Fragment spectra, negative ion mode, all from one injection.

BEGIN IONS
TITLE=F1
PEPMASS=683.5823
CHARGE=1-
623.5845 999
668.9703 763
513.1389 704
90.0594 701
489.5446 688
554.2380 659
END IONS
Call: Not annotated. RT 1146 s. Collision energy 30.

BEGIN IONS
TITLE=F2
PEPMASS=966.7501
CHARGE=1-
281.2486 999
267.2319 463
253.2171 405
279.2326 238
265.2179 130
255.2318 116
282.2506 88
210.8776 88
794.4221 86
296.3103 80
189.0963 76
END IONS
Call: Not annotated. RT 1147 s. Collision energy 30.

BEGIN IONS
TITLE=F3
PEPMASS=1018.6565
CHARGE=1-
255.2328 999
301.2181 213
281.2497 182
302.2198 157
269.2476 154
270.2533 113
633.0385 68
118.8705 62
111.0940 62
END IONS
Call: Unknown. RT 1147 s. Collision energy 30.

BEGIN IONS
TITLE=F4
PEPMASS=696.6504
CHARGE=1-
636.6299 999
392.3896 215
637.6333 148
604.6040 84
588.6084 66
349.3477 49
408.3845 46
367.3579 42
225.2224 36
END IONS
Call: Lipid Cer 41:0;O2 (C41H83NO3, [M+CH3COO]-); chains and positions are not fixed. RT 1148 s. Collision energy 30.
Peaks: m/z 636.6299 C41H82NO3- (C2H4O2 lost); m/z 604.6040 C40H78NO2- (C3H8O3 lost); m/z 588.6084 C40H78NO- (C3H8O4 lost); m/z 408.3845 C26H50NO2-; m/z 392.3896 C26H50NO-; m/z 367.3579 C24H47O2-; m/z 349.3477 C24H45O-

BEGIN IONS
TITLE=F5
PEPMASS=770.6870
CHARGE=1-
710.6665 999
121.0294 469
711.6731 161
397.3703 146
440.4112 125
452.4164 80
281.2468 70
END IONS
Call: C46H92NO7-; most likely C44H89NO5 as [M+CH3COO]-. No structure assigned. RT 1148 s. Collision energy 30.
Peaks: m/z 710.6665 C44H88NO5- (C2H4O2 lost); m/z 440.4112 C27H54NO3-; m/z 397.3703 C28H47N-•; m/z 121.0294 C7H5O2-

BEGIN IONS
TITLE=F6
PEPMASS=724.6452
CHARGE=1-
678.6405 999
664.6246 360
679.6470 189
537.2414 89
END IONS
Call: The ion is C44H86NO6-. RT 1148 s. Collision energy 30.
Peaks: m/z 678.6405 C43H84NO4- (CH2O2 lost); m/z 664.6246 C42H82NO4- (C2H4O2 lost)

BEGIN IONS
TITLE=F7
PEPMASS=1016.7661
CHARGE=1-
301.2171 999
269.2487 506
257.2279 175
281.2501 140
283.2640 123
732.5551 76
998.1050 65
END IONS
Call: C60H107NO9P-; most likely C60H108NO9P as [M-H]-. No structure assigned. Class: Glycerophospholipids. RT 1148 s. Collision energy 30.
Peaks: m/z 732.5551 C40H79NO8P-; m/z 301.2171 C20H29O2-; m/z 283.2640 C18H35O2-; m/z 269.2487 C17H33O2-; m/z 257.2279 C19H29-
Structure candidates for C60H108NO9P [M-H]-, most likely first: CCC=CCC=CCC=CCC=CCC=CCCCC(=O)OC(COC(=O)CCCCCCCCCCCCCCCC)COP(=O)(O)OCCNC(=O)CCCCCCCCCCCCCCCCC: 0.50; CCC=CCC=CCC=CCC=CCC=CCCCC(=O)OCC(COP(=O)(O)OCCNC(=O)CCCCCCCCCCCCCCCCC)OC(=O)CCCCCCCCCCCCCCCC: 0.15; none of these: 0.35

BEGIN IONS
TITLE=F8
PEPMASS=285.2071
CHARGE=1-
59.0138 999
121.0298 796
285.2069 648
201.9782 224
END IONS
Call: The ion is C16H29O4-. RT 1148 s. Collision energy 30.
Peaks: m/z 285.2069 C16H29O4- precursor; m/z 121.0298 C7H5O2- (C9H24O2 lost); m/z 59.0138 C2H3O2-

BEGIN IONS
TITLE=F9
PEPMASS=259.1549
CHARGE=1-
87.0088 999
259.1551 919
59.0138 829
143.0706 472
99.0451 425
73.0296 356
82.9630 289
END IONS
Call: The ion is C13H23O5-. RT 1148 s. Collision energy 30.
Peaks: m/z 259.1551 C13H23O5- precursor; m/z 143.0706 C7H11O3- (C6H12O2 lost); m/z 99.0451 C5H7O2- (C8H16O3 lost); m/z 87.0088 C3H3O3- (C10H20O2 lost); m/z 73.0296 C3H5O2- (C10H18O3 lost); m/z 59.0138 C2H3O2-

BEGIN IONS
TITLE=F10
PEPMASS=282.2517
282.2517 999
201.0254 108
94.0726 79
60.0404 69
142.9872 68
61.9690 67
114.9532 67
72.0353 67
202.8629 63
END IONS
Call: No confident match or formula. RT 1149 s. Collision energy 30.

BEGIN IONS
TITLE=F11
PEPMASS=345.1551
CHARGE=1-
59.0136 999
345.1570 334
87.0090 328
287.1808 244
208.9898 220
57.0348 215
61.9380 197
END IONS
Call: The ion is C16H25O8-. RT 1150 s. Collision energy 30.
Peaks: m/z 345.1570 C16H25O8- precursor; m/z 87.0090 C3H3O3-; m/z 59.0136 C2H3O2-; m/z 57.0348 C3H5O-

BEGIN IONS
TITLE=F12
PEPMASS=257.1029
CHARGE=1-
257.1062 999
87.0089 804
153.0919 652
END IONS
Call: The ion is C12H17O6-. RT 1150 s. Collision energy 30.
Peaks: m/z 153.0919 C9H13O2- (C3H4O4 lost); m/z 87.0089 C3H3O3- (C9H14O3 lost)

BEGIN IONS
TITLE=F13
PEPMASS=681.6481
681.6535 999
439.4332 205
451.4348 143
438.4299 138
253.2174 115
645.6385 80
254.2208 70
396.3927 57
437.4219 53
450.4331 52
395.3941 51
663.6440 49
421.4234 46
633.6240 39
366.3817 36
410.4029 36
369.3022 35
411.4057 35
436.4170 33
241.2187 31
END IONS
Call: No annotation. RT 1150 s. Collision energy 30.

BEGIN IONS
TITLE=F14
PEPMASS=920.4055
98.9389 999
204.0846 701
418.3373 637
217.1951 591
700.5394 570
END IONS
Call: Not annotated. RT 1150 s. Collision energy 30.

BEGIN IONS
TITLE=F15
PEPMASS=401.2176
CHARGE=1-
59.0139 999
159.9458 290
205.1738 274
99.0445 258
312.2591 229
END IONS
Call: The ion is C20H33O8-. RT 1150 s. Collision energy 30.
Peaks: m/z 99.0445 C5H7O2-; m/z 59.0139 C2H3O2-

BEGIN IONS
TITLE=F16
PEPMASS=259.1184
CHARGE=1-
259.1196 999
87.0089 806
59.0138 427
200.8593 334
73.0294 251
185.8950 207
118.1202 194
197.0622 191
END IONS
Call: The ion is C12H19O6-. RT 1151 s. Collision energy 30.
Peaks: m/z 259.1196 C12H19O6- precursor; m/z 87.0089 C3H3O3- (C9H16O3 lost); m/z 73.0294 C3H5O2- (C9H14O4 lost); m/z 59.0138 C2H3O2-

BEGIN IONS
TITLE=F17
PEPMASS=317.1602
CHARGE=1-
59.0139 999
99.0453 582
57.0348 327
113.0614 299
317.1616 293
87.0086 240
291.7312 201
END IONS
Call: The ion is C15H25O7-. RT 1151 s. Collision energy 30.
Peaks: m/z 317.1616 C15H25O7- precursor; m/z 113.0614 C6H9O2-; m/z 99.0453 C5H7O2-; m/z 87.0086 C3H3O3-; m/z 59.0139 C2H3O2-; m/z 57.0348 C3H5O-

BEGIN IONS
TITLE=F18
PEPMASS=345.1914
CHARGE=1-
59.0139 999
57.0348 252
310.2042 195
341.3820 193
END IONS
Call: The ion is C17H29O7-. RT 1152 s. Collision energy 30.
Peaks: m/z 59.0139 C2H3O2-; m/z 57.0348 C3H5O-

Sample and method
MS platform: Thermo Orbitrap ID-X Tribrid
Sample: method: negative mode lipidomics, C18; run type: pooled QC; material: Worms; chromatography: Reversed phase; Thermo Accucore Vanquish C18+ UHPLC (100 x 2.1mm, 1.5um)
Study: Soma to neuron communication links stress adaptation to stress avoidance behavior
